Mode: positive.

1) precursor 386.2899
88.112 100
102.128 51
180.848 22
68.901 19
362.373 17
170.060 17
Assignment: The ion is C21H40NO5+. RT 20.7 min. Energy setting: 30.
Peak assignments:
  m/z 88.112 C5H14N+
  m/z 102.128 C6H16N+
Possible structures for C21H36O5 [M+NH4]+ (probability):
  Carboprost, CCCCCC(C)(O)C=CC1C(O)CC(O)C1CC=CCCCC(=O)O (0.30)
  something else (0.70)

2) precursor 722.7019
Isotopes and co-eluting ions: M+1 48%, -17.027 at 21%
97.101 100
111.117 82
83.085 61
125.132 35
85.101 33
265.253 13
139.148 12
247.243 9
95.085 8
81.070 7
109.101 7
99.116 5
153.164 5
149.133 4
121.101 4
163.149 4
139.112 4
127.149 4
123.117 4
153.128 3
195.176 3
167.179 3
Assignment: Best ion formula, uncertain: C46H92NO4+. RT 20.7 min. Energy setting: 30.
Peak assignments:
  m/z 81.070 C6H9+
  m/z 83.085 C6H11+
  m/z 85.101 C6H13+
  m/z 95.085 C7H11+
  m/z 97.101 C7H13+
  m/z 99.116 C7H15+
  m/z 109.101 C8H13+
  m/z 111.117 C8H15+
  m/z 121.101 C9H13+
  m/z 125.132 C9H17+
  m/z 139.148 C10H19+
  m/z 149.133 C11H17+
  m/z 153.164 C11H21+
  m/z 265.253 C18H33O+

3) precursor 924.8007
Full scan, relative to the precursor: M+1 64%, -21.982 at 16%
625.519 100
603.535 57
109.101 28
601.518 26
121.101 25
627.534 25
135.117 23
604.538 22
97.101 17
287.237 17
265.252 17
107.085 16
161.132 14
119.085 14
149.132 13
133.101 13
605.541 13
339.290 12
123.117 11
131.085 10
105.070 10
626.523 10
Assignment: Level 3: TG 56:6 | C59H102O6 | [M+NH4]+. RT 20.8 min. Energy setting: 30.
Peak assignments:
  m/z 97.101 C7H13+
  m/z 105.070 C8H9+
  m/z 107.085 C8H11+
  m/z 109.101 C8H13+
  m/z 119.085 C9H11+
  m/z 121.101 C9H13+
  m/z 123.117 C9H15+
  m/z 131.085 C10H11+
  m/z 133.101 C10H13+
  m/z 135.117 C10H15+
  m/z 149.132 C11H17+
  m/z 161.132 C12H17+
  m/z 265.252 C18H33O+
  m/z 287.237 C20H31O+
  m/z 339.290 C21H39O3+
  m/z 601.518 C39H69O4+
  m/z 603.535 C39H71O4+
  m/z 625.519 C41H69O4+
  m/z 627.534 C41H71O4+

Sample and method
Acquired on: Thermo Orbitrap ID-X Tribrid
Method: positive mode lipidomics, C18
Run type: pooled QC
Sample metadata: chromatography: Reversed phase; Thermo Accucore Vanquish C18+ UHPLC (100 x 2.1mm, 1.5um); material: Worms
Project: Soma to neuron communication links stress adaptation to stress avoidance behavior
